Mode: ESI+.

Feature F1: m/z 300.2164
{"ms2": [[69.0698,117,"C5H9+"],[73.0647,139,"C4H9O+"],[81.0697,90,"C6H9+"],[86.0599,220,"C4H8NO+"],[95.0853,304,"C7H11+"],[97.1010,53,"C7H13+"],[104.0704,198,"C4H10NO2+"],[109.1010,217,"C8H13+"],[111.1166,107,"C8H15+"],[151.1478,1000,"C11H19+"],[152.1511,65],[159.1165,145,"C12H15+"],[161.0957,47,"C11H13O+"],[167.1062,58,"C10H15O2+"],[169.1583,129,"C11H21O+"],[179.1063,45],[187.1478,63,"C14H19+"],[201.1634,45,"C15H21+ (loss of CH9NO4)"],[205.1220,61,"C13H17O2+ (loss of C3H13NO2)"],[215.1637,163,"C12H23O3+ (loss of C4H7NO)"],[247.1688,301,"C16H23O2+ (loss of 2 H2O + NH3)"],[300.2161,227,"C16H30NO4+ (precursor)"]]}
Call: The ion is C16H30NO4+. Observed at 4.1 min.

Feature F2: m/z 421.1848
{"ms2": [[99.0439,24,"C5H7O2+"],[135.0802,53,"C9H11O+"],[153.0543,521,"C8H9O3+"],[154.0579,23],[163.0751,25,"C10H11O2+"],[187.1115,36,"C13H15O+"],[191.1062,19],[205.1220,59,"C13H17O2+"],[215.1063,46,"C14H15O2+"],[233.1167,81,"C14H17O3+"],[241.1221,41,"C16H17O2+"],[269.1169,97,"C17H17O3+"],[287.1271,61,"C17H19O4+"],[325.1422,30,"C20H21O4+ (loss of C2H8O4)"],[421.1836,1000,"C22H29O8+ (precursor)"]]}
Call: Ion C22H29O8+, likely [M+H]+ of C22H28O8; structure open. Observed at 4.1 min.
Chance of each structure for C22H28O8 [M+H]+: Emerone A, Cc1oc(=O)c2c(c1C)OC1(C)C(O)C(=O)C3(O)C(C)(C)C(=O)CC3(O)C(C)C1C2: 8%; Aspertetranone C, Cc1oc(=O)c2c(c1C)OC1(C)C(C2)C(C)C2(O)CC(=O)C(C)(C)C(=O)C2(O)C1O: 7%; none of these: 85%

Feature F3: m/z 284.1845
{"ms2": [[69.0698,95,"C5H9+"],[86.0599,532,"C4H8NO+"],[95.0853,81,"C7H11+"],[104.0704,107,"C4H10NO2+"],[107.0854,173,"C8H11+"],[109.1010,332,"C8H13+"],[110.0963,334,"C7H12N+"],[121.1009,229,"C9H13+"],[142.0860,110,"C7H12NO2+"],[149.1322,1000,"C11H17+"],[153.0001,108],[159.1165,103,"C12H15+"],[167.1427,237,"C11H19O+"],[177.1270,212,"C12H17O+"],[195.1376,138,"C12H19O2+ (loss of C3H7NO2)"],[209.1645,296],[210.1678,99],[237.1593,187],[255.1699,671],[256.1730,277],[266.1749,82,"C15H24NO3+ (loss of H2O)"],[284.1880,102,"C15H26NO4+ (precursor)"]]}
Call: The ion is C15H26NO4+. Observed at 4.1 min.

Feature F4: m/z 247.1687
{"ms2": [[81.0698,136,"C6H9+"],[83.0490,182,"C5H7O+"],[95.0853,192,"C7H11+"],[105.0698,161,"C8H9+"],[109.1010,149,"C8H13+"],[119.0853,133,"C9H11+"],[131.0853,118,"C10H11+"],[133.1010,129,"C10H13+"],[135.0438,181,"C8H7O2+"],[139.0387,673],[145.1009,384,"C11H13+"],[147.1165,126,"C11H15+"],[159.1165,700,"C12H15+ (loss of C4H8O2)"],[163.0750,125,"C10H11O2+ (loss of C6H12)"],[177.0907,139,"C11H13O2+ (loss of C5H10)"],[187.1478,662,"C14H19+ (loss of C2H4O2)"],[191.1063,175,"C12H15O2+ (loss of C4H8)"],[201.1635,205,"C15H21+ (loss of CH2O2)"],[205.1218,123,"C13H17O2+ (loss of C3H6)"],[229.1242,265],[229.1583,113,"C16H21O+ (loss of H2O)"],[247.1686,1000,"C16H23O2+ (precursor)"]]}
Call: The ion is C16H23O2+. Co-elutes with F1, which gives this ion as a fragment: possibly formed in the source. Observed at 4.2 min.

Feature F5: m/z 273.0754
{"ms2": [[199.0749,106,"C13H11O2+ (loss of C2H2O3)"],[203.0698,30,"C12H11O3+ (loss of C3H2O2)"],[217.0854,31,"C13H13O3+ (loss of C2O2)"],[227.0697,252,"C14H11O3+ (loss of CH2O2)"],[231.0645,44,"C13H11O4+ (loss of C2H2O)"],[241.0488,21],[245.0803,161,"C14H13O4+ (loss of CO)"],[255.0645,672,"C15H11O4+ (loss of H2O)"],[256.0679,55],[258.0517,23],[273.0752,1000,"C15H13O5+ (precursor)"]]}
Call: The ion is C15H13O5+. Observed at 4.2 min.

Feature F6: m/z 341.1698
{"ms2": [[81.0697,29,"C6H9+"],[84.0806,141,"C5H10N+"],[95.0854,23],[120.0805,35,"C8H10N+"],[123.0800,19],[156.1011,22],[168.1015,417,"C9H14NO2+"],[169.1050,22],[170.1172,27,"C9H16NO2+"],[184.1329,74,"C10H18NO2+"],[194.1173,26,"C11H16NO2+"],[196.0964,26,"C10H14NO3+"],[221.1647,35,"C13H21N2O+"],[249.1591,55,"C14H21N2O2+ (loss of C2H4O4)"],[267.1698,575,"C14H23N2O3+ (loss of C2H2O3)"],[268.1731,55],[295.1646,451,"C15H23N2O4+ (loss of CH2O2)"],[296.1679,44],[313.1751,498,"C15H25N2O5+ (loss of CO)"],[314.1784,46],[323.1594,165,"C16H23N2O5+ (loss of H2O)"],[341.1699,1000,"C16H25N2O6+ (precursor)"]]}
Call: Ion C16H25N2O6+, likely [M+H]+ of C16H24N2O6; structure open. Observed at 4.2 min.

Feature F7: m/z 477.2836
{"ms2": [[67.0543,60,"C5H7+"],[85.0646,250,"C5H9O+"],[95.0490,60,"C6H7O+"],[113.0595,169,"C6H9O2+"],[123.0802,105,"C8H11O+"],[149.0958,50,"C10H13O+"],[281.1535,72],[299.1628,78,"C19H23O3+"],[309.1840,99],[311.1996,103,"C21H27O2+"],[327.1958,110,"C21H27O3+"],[335.1999,125],[345.2053,55,"C21H29O4+"],[373.2001,75,"C22H29O5+"],[387.2320,78,"C27H31O2+ (loss of H10O5)"],[405.2415,265,"C27H33O3+ (loss of H8O4)"],[423.2520,368,"C27H35O4+ (loss of 3 H2O)"],[424.2555,66],[441.2624,1000,"C27H37O5+ (loss of 2 H2O)"],[442.2658,185],[459.2729,296,"C27H39O6+ (loss of H2O)"],[477.2852,789,"C27H41O7+ (precursor)"]]}
Call: The ion is C27H41O7+. Observed at 4.2 min.

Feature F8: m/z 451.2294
{"ms2": [[124.0392,61],[273.0751,43],[319.1870,76,"C17H28NaO4+"],[347.1458,30],[357.2028,38],[373.1978,32],[401.1933,151],[415.1721,65],[419.2033,1000,"C21H32NaO7+ (loss of CH4O)"],[420.2066,137],[433.1752,99],[433.2197,275,"C22H34NaO7+ (loss of H2O)"],[434.2313,41],[451.2355,437]]}
Call: Ion C22H36NaO8+, likely [M+Na]+ of C22H36O8; structure open. Observed at 4.2 min.

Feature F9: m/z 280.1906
{"ms2": [[81.0698,34],[95.0854,31],[97.1011,50,"C7H13+"],[124.0391,401,"C6H6NO2+"],[138.0547,137,"C7H8NO2+"],[166.0860,140,"C9H12NO2+"],[192.1016,103,"C11H14NO2+ (loss of C5H12O)"],[262.1797,1000,"C16H24NO2+ (loss of H2O)"],[263.1837,87]]}
Call: Ion C16H26NO3+, likely [M+H]+ of C16H25NO3; structure open. Class: Pyridines and derivatives. Observed at 4.2 min.
Chance of each structure for C16H25NO3 [M+H]+: deoxyakanthomycin, CC1CC(C)C(c2c(O)ccnc2O)C(C)C(C)(O)C1: 48%; none of these: 52%

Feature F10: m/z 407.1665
{"ms2": [[109.0647,31],[185.0418,33],[275.1250,53,"C14H20NaO4+"],[293.1103,107],[357.1300,151],[375.1406,1000,"C18H24NaO7+ (loss of CH4O)"],[376.1439,126],[389.1543,51],[389.1939,54],[407.1609,343]]}
Call: Ion C19H28NaO8+, likely [M+Na]+ of C19H28O8; structure open. Observed at 4.2 min.

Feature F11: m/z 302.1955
{"ms2": [[57.0337,110,"C3H5O+"],[69.0698,110,"C5H9+"],[71.0855,159,"C5H11+"],[83.0853,123,"C6H11+"],[86.0599,431,"C4H8NO+"],[87.0439,245,"C4H7O2+"],[90.0548,953,"C3H8NO2+"],[95.0854,243,"C7H11+"],[97.1010,673,"C7H13+"],[104.0704,234,"C4H10NO2+"],[125.0959,812,"C8H13O+"],[139.1115,176,"C9H15O+"],[167.1427,1000,"C11H19O+"],[195.1376,198,"C12H19O2+"],[198.1122,149,"C10H16NO3+"],[216.1227,151,"C10H18NO4+ (loss of C5H10O)"],[229.0854,146],[231.0648,162],[257.0801,100],[284.1849,252,"C15H26NO4+ (loss of H2O)"],[284.2211,162],[285.0750,421]]}
Call: Ion C15H28NO5+, likely [M+H]+ of C15H27NO5; structure open. Class: Carboxylic acids and derivatives. Observed at 4.2 min.

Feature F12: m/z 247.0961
{"ms2": [[83.0490,241,"C5H7O+"],[100.1119,129],[135.0438,278,"C8H7O2+"],[139.0387,1000,"C7H7O3+"],[140.0421,35],[146.1173,142],[159.1165,31],[187.1479,37],[191.1062,31],[203.1063,51,"C13H15O2+ (loss of CO2)"],[219.1011,52,"C13H15O3+ (loss of CO)"],[229.1249,141],[247.0959,567,"C14H15O4+ (precursor)"]]}
Call: The ion is C14H15O4+. Observed at 4.2 min.
Chance of each structure: COc1cc(-c2c(C)cccc2O)oc(=O)c1C as [M+H]+ (in silico): 7%; Infectopyrone, COc1cc(C(C)=CC(C)=CC(=O)O)oc(=O)c1C as [M+H-H2O]+: 6%; COc1cc(=O)oc(C=CC=CC=CC=O)c1C as [M+H]+ (in silico): 3%; none of these: 84%

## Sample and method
Instrument: Q Exactive
This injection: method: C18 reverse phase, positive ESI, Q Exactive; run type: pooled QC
Dataset: Chemical and Genetic Fungal Diversity
Keywords: LCMS, ALTERNARIA
